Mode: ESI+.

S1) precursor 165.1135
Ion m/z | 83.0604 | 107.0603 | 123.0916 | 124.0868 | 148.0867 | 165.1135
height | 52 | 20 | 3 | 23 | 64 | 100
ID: Ion formula C8H13N4+; adduct and structure open. Observed at 8.5 min.
Peaks:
- 83.0604 C4H7N2+ (loss of C4H6N2)
- 107.0603 C6H7N2+ (loss of C2H6N2)
- 123.0916 C7H11N2+ (loss of CH2N2)
- 124.0868 C6H10N3+ (loss of C2H3N)
- 148.0867 C8H10N3+ (loss of NH3)
- 165.1135 C8H13N4+ (precursor)

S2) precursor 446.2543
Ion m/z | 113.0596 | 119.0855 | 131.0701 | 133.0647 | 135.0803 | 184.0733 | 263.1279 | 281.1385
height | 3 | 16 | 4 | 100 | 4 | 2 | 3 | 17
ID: C25H36NO6+; most likely C25H32O6 as [M+NH4]+. No structure assigned. Observed at 4.8 min.
Candidates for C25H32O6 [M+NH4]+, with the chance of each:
- 18% Cc1ccc(C2OC3COC(c4ccc(C(C)C)cc4)OC3C(C(O)CO)O2)cc1C
- 10% Cc1ccc(C2OCC3OC(c4ccc(C(C)C)cc4)OC(C(O)CO)C3O2)cc1C
- 5% Cc1ccc(C2OC(C(O)CO)C3OC(c4ccc(C)c(C)c4)OC(C)C3O2)cc1C
- 67% not listed
Peaks:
- 119.0855 C9H11+
- 133.0647 C9H9O+
- 281.1385 C15H21O5+

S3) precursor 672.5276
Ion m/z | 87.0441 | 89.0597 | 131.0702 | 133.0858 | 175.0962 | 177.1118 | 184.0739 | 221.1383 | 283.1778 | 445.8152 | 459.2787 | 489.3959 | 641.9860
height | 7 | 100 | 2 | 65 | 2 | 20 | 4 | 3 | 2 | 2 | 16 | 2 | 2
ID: C34H74NO11+; most likely C34H70O11 as [M+NH4]+. No structure assigned. Class: Organooxygen compounds. Observed at 6.5 min.
Candidates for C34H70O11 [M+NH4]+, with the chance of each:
- 28% CCCCCCCCCCCCCCOCCOCCOCCOCCOCCOCCOCCOCCOCCOCCO
- 5% CCCCCCCCCCCCC(C)OCCOCCOCCOCCOCCOCCOCCOCCOCCOCCO (in silico)
- 67% not listed
Peaks:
- 87.0441 C4H7O2+
- 89.0597 C4H9O2+
- 133.0858 C6H13O3+
- 177.1118 C8H17O4+
- 459.2787 C20H43O11+

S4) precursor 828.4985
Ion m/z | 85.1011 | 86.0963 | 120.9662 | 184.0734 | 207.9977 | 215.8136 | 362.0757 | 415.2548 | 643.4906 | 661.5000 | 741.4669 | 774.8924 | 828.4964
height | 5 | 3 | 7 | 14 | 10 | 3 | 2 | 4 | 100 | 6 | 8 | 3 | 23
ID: Unknown. Observed at 8.2 min.

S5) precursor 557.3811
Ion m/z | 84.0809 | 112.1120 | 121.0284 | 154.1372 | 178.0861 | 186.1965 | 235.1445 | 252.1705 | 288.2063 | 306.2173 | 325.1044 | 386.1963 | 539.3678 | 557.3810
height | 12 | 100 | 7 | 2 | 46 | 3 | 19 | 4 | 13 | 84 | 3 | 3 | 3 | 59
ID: C30H49N6O4+; most likely C30H48N6O4 as [M+H]+. No structure assigned. Class: Benzene and substituted derivatives. Observed at 2.5 min.
Candidates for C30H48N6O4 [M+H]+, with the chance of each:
- 15% O=C(NCCCNCCCNCCCCNCCCNCCCNC(=O)c1ccccc1O)c1ccccc1O (in silico)
- 5% O=C(NCCCNCCCNCCCCNCCCNCCCNC(=O)c1ccc(O)cc1)c1ccc(O)cc1 (in silico)
- 80% not listed
Peaks:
- 84.0809 C5H10N+
- 112.1120 C7H14N+
- 121.0284 C7H5O2+
- 178.0861 C10H12NO2+
- 235.1445 C13H19N2O2+
- 252.1705 C13H22N3O2+
- 288.2063 C17H26N3O+
- 306.2173 C17H28N3O2+
- 557.3810 C30H49N6O4+ (precursor)

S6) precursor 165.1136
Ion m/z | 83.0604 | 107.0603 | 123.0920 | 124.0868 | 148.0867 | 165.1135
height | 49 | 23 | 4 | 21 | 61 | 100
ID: Ion formula C8H13N4+; adduct and structure open. Observed at 8.6 min.
Peaks:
- 83.0604 C4H7N2+ (loss of C4H6N2)
- 107.0603 C6H7N2+ (loss of C2H6N2)
- 123.0920 C7H11N2+ (loss of CH2N2)
- 124.0868 C6H10N3+ (loss of C2H3N)
- 148.0867 C8H10N3+ (loss of NH3)
- 165.1135 C8H13N4+ (precursor)

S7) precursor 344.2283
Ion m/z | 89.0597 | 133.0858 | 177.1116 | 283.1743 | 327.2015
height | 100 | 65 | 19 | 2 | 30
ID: [M+NH4]+ of C14H30O8: heptaethylene glycol, OCCOCCOCCOCCOCCOCCOCCO. Class: Organooxygen compounds. Observed at 2.1 min.
Candidates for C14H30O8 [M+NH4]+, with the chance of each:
- 96% heptaethylene glycol, OCCOCCOCCOCCOCCOCCOCCO
- 4% not listed
Peaks:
- 89.0597 C4H9O2+
- 133.0858 C6H13O3+
- 177.1116 C8H17O4+
- 327.2015 C14H31O8+ (loss of NH3)

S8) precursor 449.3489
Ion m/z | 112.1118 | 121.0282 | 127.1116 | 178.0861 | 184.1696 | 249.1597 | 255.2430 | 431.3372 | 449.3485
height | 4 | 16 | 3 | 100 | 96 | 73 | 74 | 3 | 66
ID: C25H45N4O3+; most likely C25H44N4O3 as [M+H]+. No structure assigned. Class: Benzene and substituted derivatives. Observed at 2.9 min.
Candidates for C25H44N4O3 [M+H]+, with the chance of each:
- 23% CCCCCCCC(=O)NCCCNCCCCNCCCNC(=O)c1ccc(O)cc1 (in silico)
- 77% not listed
Peaks:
- 112.1118 C7H14N+
- 121.0282 C7H5O2+
- 178.0861 C10H12NO2+
- 184.1696 C11H22NO+
- 249.1597 C14H21N2O2+
- 255.2430 C15H31N2O+
- 449.3485 C25H45N4O3+ (precursor)

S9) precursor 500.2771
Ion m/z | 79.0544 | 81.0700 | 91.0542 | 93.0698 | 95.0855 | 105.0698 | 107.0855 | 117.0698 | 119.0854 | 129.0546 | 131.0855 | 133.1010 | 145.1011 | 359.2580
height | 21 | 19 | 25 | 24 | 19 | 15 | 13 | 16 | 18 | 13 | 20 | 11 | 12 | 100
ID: Fragments are those of a lysophosphatidylethanolamine. Mass fits LPE 20:5, C25H42NO7P, as [M+H]+. The chain is known only by its carbons and double bonds. Observed at 4.4 min.
Peaks:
- 79.0544 C6H7+
- 81.0700 C6H9+
- 91.0542 C7H7+
- 93.0698 C7H9+
- 95.0855 C7H11+
- 105.0698 C8H9+
- 107.0855 C8H11+
- 117.0698 C9H9+
- 119.0854 C9H11+
- 129.0546 C6H9O3+
- 131.0855 C10H11+
- 133.1010 C10H13+
- 145.1011 C11H13+
- 359.2580 C23H35O3+

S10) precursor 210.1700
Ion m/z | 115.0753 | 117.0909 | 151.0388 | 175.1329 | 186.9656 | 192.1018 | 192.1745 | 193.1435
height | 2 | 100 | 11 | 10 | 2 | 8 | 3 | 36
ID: C9H24NO4+; most likely C9H20O4 as [M+NH4]+. No structure assigned. Class: Organooxygen compounds. Observed at 2.2 min.
Candidates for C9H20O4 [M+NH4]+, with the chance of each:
- 12% 1-[2-(2-hydroxypropoxy)propoxy]propan-2-ol, CC(O)COCC(C)OCC(C)O
- 8% 3-[3-(3-hydroxypropoxy)propoxy]propan-1-ol, OCCCOCCCOCCCO
- 80% not listed
Peaks:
- 117.0909 C6H13O2+ (loss of C3H11NO2)
- 175.1329 C9H19O3+ (loss of H2O + NH3)
- 193.1435 C9H21O4+ (loss of NH3)

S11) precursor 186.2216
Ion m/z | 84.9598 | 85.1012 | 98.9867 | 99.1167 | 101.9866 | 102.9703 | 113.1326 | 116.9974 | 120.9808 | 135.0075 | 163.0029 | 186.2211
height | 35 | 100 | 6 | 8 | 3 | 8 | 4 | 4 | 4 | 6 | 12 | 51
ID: Ion formula C12H28N+; adduct and structure open. Class: Organonitrogen compounds. Observed at 3.5 min.
Peaks:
- 85.1012 C6H13+
- 99.1167 C7H15+ (loss of C5H13N)
- 186.2211 C12H28N+ (precursor)

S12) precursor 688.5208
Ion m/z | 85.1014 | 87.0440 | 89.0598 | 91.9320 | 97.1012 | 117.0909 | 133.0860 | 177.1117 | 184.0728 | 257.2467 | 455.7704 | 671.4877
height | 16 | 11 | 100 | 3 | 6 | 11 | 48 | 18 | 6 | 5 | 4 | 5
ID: C34H74NO12+; most likely C34H70O12 as [M+NH4]+. No structure assigned. Class: Organooxygen compounds. Observed at 5.6 min.
Candidates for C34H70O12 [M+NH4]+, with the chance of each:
- 46% CCCCCCCCCCCCOCCOCCOCCOCCOCCOCCOCCOCCOCCOCCOCCO
- 6% CCCCCCCCCCOCC(C)OCC(C)OCCOCCOCCOCCOCCOCCOCCOCCOCCO (in silico)
- 48% not listed
Peaks:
- 85.1014 C6H13+
- 87.0440 C4H7O2+
- 89.0598 C4H9O2+
- 97.1012 C7H13+
- 117.0909 C6H13O2+
- 133.0860 C6H13O3+
- 177.1117 C8H17O4+
- 257.2467 C16H33O2+

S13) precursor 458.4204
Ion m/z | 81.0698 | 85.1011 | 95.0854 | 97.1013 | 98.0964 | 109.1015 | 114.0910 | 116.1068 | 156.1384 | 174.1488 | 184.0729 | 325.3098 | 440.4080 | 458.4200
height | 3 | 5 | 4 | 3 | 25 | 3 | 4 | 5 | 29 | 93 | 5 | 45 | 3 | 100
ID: C27H56NO4+; most likely C27H55NO4 as [M+H]+. No structure assigned. Class: Fatty Acyls. Observed at 6.7 min.
Candidates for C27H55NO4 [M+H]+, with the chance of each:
- 10% CCCCCCCCCCCCCCCCCC(=O)OC(C)CN(CC(C)O)CC(C)O (in silico)
- 90% not listed
Peaks:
- 85.1011 C6H13+
- 95.0854 C7H11+
- 98.0964 C6H12N+
- 114.0910 C6H12NO+
- 116.1068 C6H14NO+
- 156.1384 C9H18NO+
- 174.1488 C9H20NO2+
- 325.3098 C21H41O2+
- 458.4200 C27H56NO4+ (precursor)

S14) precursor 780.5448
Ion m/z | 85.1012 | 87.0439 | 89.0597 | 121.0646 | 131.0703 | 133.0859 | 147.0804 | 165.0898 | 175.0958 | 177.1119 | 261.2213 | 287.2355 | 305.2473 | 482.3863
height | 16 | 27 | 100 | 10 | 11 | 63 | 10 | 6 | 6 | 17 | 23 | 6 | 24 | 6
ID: C40H78NO13+; most likely C40H74O13 as [M+NH4]+. No structure assigned. Observed at 5.6 min.
Candidates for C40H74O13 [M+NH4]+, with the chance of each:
- 13% CCCCCCCCCCc1ccc(OCCOCCOCCOCCOCCOCCOCCOCCOCCOCCOCCOCCO)cc1 (in silico)
- 87% not listed
Peaks:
- 85.1012 C6H13+
- 87.0439 C4H7O2+
- 89.0597 C4H9O2+
- 121.0646 C8H9O+
- 131.0703 C6H11O3+
- 133.0859 C6H13O3+
- 147.0804 C10H11O+
- 175.0958 C8H15O4+
- 177.1119 C8H17O4+
- 261.2213 C18H29O+
- 287.2355 C20H31O+
- 305.2473 C20H33O2+
- 482.3863 C28H52NO5+

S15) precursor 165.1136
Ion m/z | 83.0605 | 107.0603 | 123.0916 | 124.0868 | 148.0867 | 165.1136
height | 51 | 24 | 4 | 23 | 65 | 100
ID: Ion formula C8H13N4+; adduct and structure open. Observed at 8.3 min.
Peaks:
- 83.0605 C4H7N2+ (loss of C4H6N2)
- 107.0603 C6H7N2+ (loss of C2H6N2)
- 123.0916 C7H11N2+ (loss of CH2N2)
- 124.0868 C6H10N3+ (loss of C2H3N)
- 148.0867 C8H10N3+ (loss of NH3)
- 165.1136 C8H13N4+ (precursor)

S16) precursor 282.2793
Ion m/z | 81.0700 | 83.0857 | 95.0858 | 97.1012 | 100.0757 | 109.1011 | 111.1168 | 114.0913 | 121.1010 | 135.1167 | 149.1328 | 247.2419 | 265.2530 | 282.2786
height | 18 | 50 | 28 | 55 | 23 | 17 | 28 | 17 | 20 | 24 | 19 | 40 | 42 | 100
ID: Level 3: C18H35NO | [M+H]+ | FA 18:1 amide or isomer. Compound class: fatty acid amide. Observed at 6.9 min.
Peaks:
- 81.0700 C6H9+
- 83.0857 C6H11+
- 95.0858 C7H11+
- 97.1012 C7H13+
- 100.0757 C5H10NO+
- 109.1011 C8H13+
- 111.1168 C8H15+
- 114.0913 C6H12NO+
- 121.1010 C9H13+
- 135.1167 C10H15+
- 149.1328 C11H17+
- 247.2419 C18H31+ (loss of H2O + NH3)
- 265.2530 C18H33O+ (loss of NH3)
- 282.2786 C18H36NO+ (precursor)

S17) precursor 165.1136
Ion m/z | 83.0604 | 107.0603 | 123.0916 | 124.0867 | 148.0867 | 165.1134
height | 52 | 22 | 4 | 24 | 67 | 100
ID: Ion formula C8H13N4+; adduct and structure open. Observed at 8.4 min.
Peaks:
- 83.0604 C4H7N2+ (loss of C4H6N2)
- 107.0603 C6H7N2+ (loss of C2H6N2)
- 123.0916 C7H11N2+ (loss of CH2N2)
- 124.0867 C6H10N3+ (loss of C2H3N)
- 148.0867 C8H10N3+ (loss of NH3)
- 165.1134 C8H13N4+ (precursor)

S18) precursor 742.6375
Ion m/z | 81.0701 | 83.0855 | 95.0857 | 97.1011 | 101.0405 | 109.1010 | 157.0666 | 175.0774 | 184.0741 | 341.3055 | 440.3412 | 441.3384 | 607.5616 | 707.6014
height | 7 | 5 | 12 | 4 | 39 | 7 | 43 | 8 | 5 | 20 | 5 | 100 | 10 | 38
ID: Lipid: DG 18:0_26:6 (C47H80O5, [M+NH4]+). Double-bond positions are not determined. Observed at 8.0 min.
Peaks:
- 81.0701 C6H9+
- 83.0855 C6H11+
- 95.0857 C7H11+
- 97.1011 C7H13+
- 109.1010 C8H13+
- 341.3055 C21H41O3+
- 441.3384 C29H45O3+
- 707.6014 C47H79O4+ (loss of H2O + NH3)

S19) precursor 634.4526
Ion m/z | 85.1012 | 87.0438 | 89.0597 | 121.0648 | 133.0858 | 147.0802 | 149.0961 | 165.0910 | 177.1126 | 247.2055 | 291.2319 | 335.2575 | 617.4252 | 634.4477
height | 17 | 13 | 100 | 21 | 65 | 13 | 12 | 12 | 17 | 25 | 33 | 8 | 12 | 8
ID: [M+NH4]+ of Nonoxynol-9 (C33H60O10); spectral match. CCCCCCCCCc1ccc(OCCOCCOCCOCCOCCOCCOCCOCCOCCO)cc1. Belongs to Phenol ethers. Observed at 5.6 min.
Peaks:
- 85.1012 C6H13+
- 87.0438 C4H7O2+
- 89.0597 C4H9O2+
- 121.0648 C8H9O+
- 133.0858 C6H13O3+
- 147.0802 C10H11O+
- 149.0961 C10H13O+
- 165.0910 C10H13O2+
- 177.1126 C8H17O4+
- 247.2055 C17H27O+
- 291.2319 C19H31O2+
- 335.2575 C21H35O3+
- 617.4252 C33H61O10+ (loss of NH3)
- 634.4477 C33H64NO10+ (precursor)

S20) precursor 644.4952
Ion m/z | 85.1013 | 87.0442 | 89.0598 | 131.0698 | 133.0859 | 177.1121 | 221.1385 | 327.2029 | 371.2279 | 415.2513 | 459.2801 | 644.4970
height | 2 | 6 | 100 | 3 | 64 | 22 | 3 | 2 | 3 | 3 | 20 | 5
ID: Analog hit: Polidocanol | CCCCCCCCCCCCOCCOCCOCCOCCOCCOCCOCCOCCOCCO | [M+NH4]+ | delta +44.0262 | +C2H4O. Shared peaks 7, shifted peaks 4. Ion C32H70NO11+, neutral C32H66O11. The scaffold is a hypothesis. Observed at 5.2 min.
Peaks:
- 85.1013 C6H13+
- 87.0442 C4H7O2+
- 89.0598 C4H9O2+
- 131.0698 C6H11O3+
- 133.0859 C6H13O3+
- 177.1121 C8H17O4+
- 221.1385 C10H21O5+
- 327.2029 C14H31O8+
- 371.2279 C16H35O9+
- 415.2513 C18H39O10+
- 459.2801 C20H43O11+
- 644.4970 C32H70NO11+ (precursor)

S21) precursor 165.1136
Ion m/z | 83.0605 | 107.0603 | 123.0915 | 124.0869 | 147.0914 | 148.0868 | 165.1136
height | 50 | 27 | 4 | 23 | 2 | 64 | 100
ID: Ion formula C8H13N4+; adduct and structure open. Observed at 8.7 min.
Peaks:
- 83.0605 C4H7N2+ (loss of C4H6N2)
- 107.0603 C6H7N2+ (loss of C2H6N2)
- 123.0915 C7H11N2+ (loss of CH2N2)
- 124.0869 C6H10N3+ (loss of C2H3N)
- 148.0868 C8H10N3+ (loss of NH3)
- 165.1136 C8H13N4+ (precursor)

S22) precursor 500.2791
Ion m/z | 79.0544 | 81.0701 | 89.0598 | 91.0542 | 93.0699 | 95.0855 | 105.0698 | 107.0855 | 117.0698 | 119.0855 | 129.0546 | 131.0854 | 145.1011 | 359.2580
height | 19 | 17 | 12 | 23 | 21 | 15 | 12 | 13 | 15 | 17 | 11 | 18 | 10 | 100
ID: Level 3: LPE 20:5 | C25H42NO7P | [M+H]+. Observed at 4.5 min.
Peaks:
- 79.0544 C6H7+
- 81.0701 C6H9+
- 91.0542 C7H7+
- 93.0699 C7H9+
- 95.0855 C7H11+
- 105.0698 C8H9+
- 107.0855 C8H11+
- 117.0698 C9H9+
- 119.0855 C9H11+
- 129.0546 C6H9O3+
- 131.0854 C10H11+
- 145.1011 C11H13+
- 359.2580 C23H35O3+

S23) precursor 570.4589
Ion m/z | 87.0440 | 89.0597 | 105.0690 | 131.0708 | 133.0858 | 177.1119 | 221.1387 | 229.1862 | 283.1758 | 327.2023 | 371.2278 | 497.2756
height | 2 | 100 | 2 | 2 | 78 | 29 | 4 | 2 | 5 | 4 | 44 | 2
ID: C29H64NO9+; most likely C29H60O9 as [M+NH4]+. No structure assigned. Class: Organooxygen compounds. Observed at 6.1 min.
Candidates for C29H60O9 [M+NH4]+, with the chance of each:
- 26% CCCCCCCCCCCC(C)OCCOCCOCCOCCOCCOCCOCCOCCO
- 14% CCCCCCCCCCCCCOCCOCCOCCOCCOCCOCCOCCOCCO
- 4% CCCCCCCCCCC(CC)OCCOCCOCCOCCOCCOCCOCCOCCO (in silico)
- 3% CCCCCCC(CCCCCC)OCCOCCOCCOCCOCCOCCOCCOCCO (in silico)
- 53% not listed
Peaks:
- 89.0597 C4H9O2+
- 133.0858 C6H13O3+
- 177.1119 C8H17O4+
- 221.1387 C10H21O5+
- 283.1758 C12H27O7+
- 371.2278 C16H35O9+

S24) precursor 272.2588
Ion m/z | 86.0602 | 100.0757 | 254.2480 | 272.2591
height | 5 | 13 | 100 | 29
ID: C16H34NO2+; most likely C16H33NO2 as [M+H]+. No structure assigned. Observed at 4.1 min.
Candidates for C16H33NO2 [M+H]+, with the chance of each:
- 11% CCCCCCCCCCCCN1CCOC(O)C1 (in silico)
- 89% not listed
Peaks:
- 86.0602 C4H8NO+
- 100.0757 C5H10NO+
- 254.2480 C16H32NO+ (loss of H2O)
- 272.2591 C16H34NO2+ (precursor)

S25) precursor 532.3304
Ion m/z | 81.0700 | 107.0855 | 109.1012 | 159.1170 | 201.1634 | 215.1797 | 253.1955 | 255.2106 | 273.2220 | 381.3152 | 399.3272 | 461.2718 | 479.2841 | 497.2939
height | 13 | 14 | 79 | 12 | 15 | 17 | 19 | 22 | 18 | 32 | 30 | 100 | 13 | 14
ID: C27H50NO7S+; most likely C27H46O7S as [M+NH4]+. No structure assigned. Class: Steroids and steroid derivatives. Observed at 4.2 min.
Peaks:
- 81.0700 C6H9+
- 107.0855 C8H11+
- 109.1012 C8H13+
- 159.1170 C12H15+
- 201.1634 C15H21+
- 215.1797 C16H23+
- 253.1955 C19H25+
- 255.2106 C19H27+
- 273.2220 C19H29O+
- 399.3272 C24H47O2S+
- 461.2718 C27H41O4S+ (loss of H9NO3)
- 479.2841 C27H43O5S+ (loss of 2 H2O + NH3)
- 497.2939 C27H45O6S+ (loss of H2O + NH3)

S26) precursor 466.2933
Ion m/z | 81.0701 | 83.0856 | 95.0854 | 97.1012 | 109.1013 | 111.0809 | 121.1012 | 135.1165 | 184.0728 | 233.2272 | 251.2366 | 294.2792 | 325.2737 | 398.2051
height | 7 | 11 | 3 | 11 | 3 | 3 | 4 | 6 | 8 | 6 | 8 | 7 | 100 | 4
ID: Ion formula C22H45NO7P+; adduct and structure open. Class: Glycerophospholipids. Observed at 4.7 min.
Peaks:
- 81.0701 C6H9+
- 83.0856 C6H11+
- 97.1012 C7H13+
- 135.1165 C10H15+
- 184.0728 C5H15NO4P+
- 233.2272 C17H29+
- 251.2366 C17H31O+
- 294.2792 C19H36NO+
- 325.2737 C20H37O3+

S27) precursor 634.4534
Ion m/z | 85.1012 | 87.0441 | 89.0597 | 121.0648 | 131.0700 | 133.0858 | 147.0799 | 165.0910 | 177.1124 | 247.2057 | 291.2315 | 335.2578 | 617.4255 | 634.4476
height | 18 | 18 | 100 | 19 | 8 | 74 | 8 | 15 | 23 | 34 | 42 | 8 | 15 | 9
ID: Nonoxynol-9, C33H60O10, [M+NH4]+, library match (level 2). SMILES CCCCCCCCCc1ccc(OCCOCCOCCOCCOCCOCCOCCOCCOCCO)cc1 No standard was run, so an isomer is possible. Belongs to Benzenoids > Phenol ethers. Observed at 5.4 min.
Peaks:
- 85.1012 C6H13+
- 87.0441 C4H7O2+
- 89.0597 C4H9O2+
- 121.0648 C8H9O+
- 131.0700 C6H11O3+
- 133.0858 C6H13O3+
- 147.0799 C10H11O+
- 165.0910 C10H13O2+
- 177.1124 C8H17O4+
- 247.2057 C17H27O+
- 291.2315 C19H31O2+
- 335.2578 C21H35O3+
- 617.4255 C33H61O10+ (loss of NH3)
- 634.4476 C33H64NO10+ (precursor)

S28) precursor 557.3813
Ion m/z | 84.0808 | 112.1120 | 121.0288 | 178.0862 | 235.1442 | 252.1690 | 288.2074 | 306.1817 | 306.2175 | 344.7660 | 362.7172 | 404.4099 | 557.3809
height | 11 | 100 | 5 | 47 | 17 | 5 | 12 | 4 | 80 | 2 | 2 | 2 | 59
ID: C30H49N6O4+; most likely C30H48N6O4 as [M+H]+. No structure assigned. Class: Benzene and substituted derivatives. Observed at 2.7 min.
Candidates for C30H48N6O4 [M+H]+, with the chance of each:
- 15% O=C(NCCCNCCCNCCCCNCCCNCCCNC(=O)c1ccccc1O)c1ccccc1O (in silico)
- 5% O=C(NCCCNCCCNCCCCNCCCNCCCNC(=O)c1ccc(O)cc1)c1ccc(O)cc1 (in silico)
- 80% not listed
Peaks:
- 84.0808 C5H10N+
- 112.1120 C7H14N+
- 121.0288 C7H5O2+
- 178.0862 C10H12NO2+
- 235.1442 C13H19N2O2+
- 288.2074 C17H26N3O+
- 306.2175 C17H28N3O2+
- 557.3809 C30H49N6O4+ (precursor)

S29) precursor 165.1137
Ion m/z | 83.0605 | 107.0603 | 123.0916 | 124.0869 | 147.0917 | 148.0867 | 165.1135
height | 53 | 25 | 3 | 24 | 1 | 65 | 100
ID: Ion formula C8H13N4+; adduct and structure open. Observed at 8.2 min.
Peaks:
- 83.0605 C4H7N2+ (loss of C4H6N2)
- 107.0603 C6H7N2+ (loss of C2H6N2)
- 123.0916 C7H11N2+ (loss of CH2N2)
- 124.0869 C6H10N3+ (loss of C2H3N)
- 148.0867 C8H10N3+ (loss of NH3)
- 165.1135 C8H13N4+ (precursor)

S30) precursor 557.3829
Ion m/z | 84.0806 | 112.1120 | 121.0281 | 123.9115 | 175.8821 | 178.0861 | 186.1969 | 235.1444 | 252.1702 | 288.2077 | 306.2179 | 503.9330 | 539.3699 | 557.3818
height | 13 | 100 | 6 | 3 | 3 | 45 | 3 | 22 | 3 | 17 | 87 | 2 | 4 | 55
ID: C30H49N6O4+; most likely C30H48N6O4 as [M+H]+. No structure assigned. Class: Benzene and substituted derivatives. Observed at 2.7 min.
Candidates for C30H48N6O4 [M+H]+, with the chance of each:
- 15% O=C(NCCCNCCCNCCCCNCCCNCCCNC(=O)c1ccccc1O)c1ccccc1O (in silico)
- 5% O=C(NCCCNCCCNCCCCNCCCNCCCNC(=O)c1ccc(O)cc1)c1ccc(O)cc1 (in silico)
- 80% not listed
Peaks:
- 84.0806 C5H10N+
- 112.1120 C7H14N+
- 121.0281 C7H5O2+
- 178.0861 C10H12NO2+
- 235.1444 C13H19N2O2+
- 288.2077 C17H26N3O+
- 306.2179 C17H28N3O2+
- 557.3818 C30H49N6O4+ (precursor)

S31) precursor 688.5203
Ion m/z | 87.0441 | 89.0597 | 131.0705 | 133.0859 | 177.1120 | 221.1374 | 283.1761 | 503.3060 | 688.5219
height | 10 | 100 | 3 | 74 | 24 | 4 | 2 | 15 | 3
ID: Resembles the [M+NH4]+ spectrum of Polidocanol (CCCCCCCCCCCCOCCOCCOCCOCCOCCOCCOCCOCCOCCO, m/z 600.4681); the precursor differs by +C4H8O2. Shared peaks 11, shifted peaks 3. That gives C34H70O12 ([M+NH4]+). Treat the relationship as a lead only. Observed at 5.5 min.
Peaks:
- 87.0441 C4H7O2+
- 89.0597 C4H9O2+
- 131.0705 C6H11O3+
- 133.0859 C6H13O3+
- 177.1120 C8H17O4+
- 221.1374 C10H21O5+
- 283.1761 C12H27O7+
- 503.3060 C22H47O12+
- 688.5219 C34H74NO12+ (precursor)

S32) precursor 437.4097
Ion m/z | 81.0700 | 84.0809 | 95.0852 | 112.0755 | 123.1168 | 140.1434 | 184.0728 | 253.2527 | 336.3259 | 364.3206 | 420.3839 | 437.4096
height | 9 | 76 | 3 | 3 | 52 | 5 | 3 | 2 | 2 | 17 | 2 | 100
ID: C27H53N2O2+; most likely C27H52N2O2 as [M+H]+. No structure assigned. Observed at 6.4 min.
Candidates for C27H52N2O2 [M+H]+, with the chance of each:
- 13% CCCCCCCCCCCCCCCCC(=O)C(=O)NC1CC(C)(C)NC(C)(C)C1 (in silico)
- 7% CCCCCCC(O)CC=CCCCCCCCC(=O)NC1CC(C)(C)NC(C)(C)C1 (in silico)
- 80% not listed
Peaks:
- 81.0700 C6H9+
- 84.0809 C5H10N+
- 112.0755 C6H10NO+
- 123.1168 C9H15+
- 140.1434 C9H18N+
- 364.3206 C23H42NO2+ (loss of C4H11N)
- 437.4096 C27H53N2O2+ (precursor)

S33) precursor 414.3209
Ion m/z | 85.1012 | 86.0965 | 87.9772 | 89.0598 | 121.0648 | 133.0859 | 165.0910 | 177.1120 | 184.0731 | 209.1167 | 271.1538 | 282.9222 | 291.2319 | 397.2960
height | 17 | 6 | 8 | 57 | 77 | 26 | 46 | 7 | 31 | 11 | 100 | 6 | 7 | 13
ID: Level 4: C23H44NO5+. Observed at 5.7 min.
Peaks:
- 85.1012 C6H13+
- 121.0648 C8H9O+
- 165.0910 C10H13O2+
- 184.0731 C9H12O4+•
- 209.1167 C12H17O3+
- 271.1538 C14H23O5+
- 397.2960 C23H41O5+ (loss of NH3)

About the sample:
Organism: Tunicata
Acquired on: 6545 Q-TOF LC/MS
Preparation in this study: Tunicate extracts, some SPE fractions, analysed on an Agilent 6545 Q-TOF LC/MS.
Run details: material: tunicate; method: Agilent 6545 Q-TOF LC/MS
Title: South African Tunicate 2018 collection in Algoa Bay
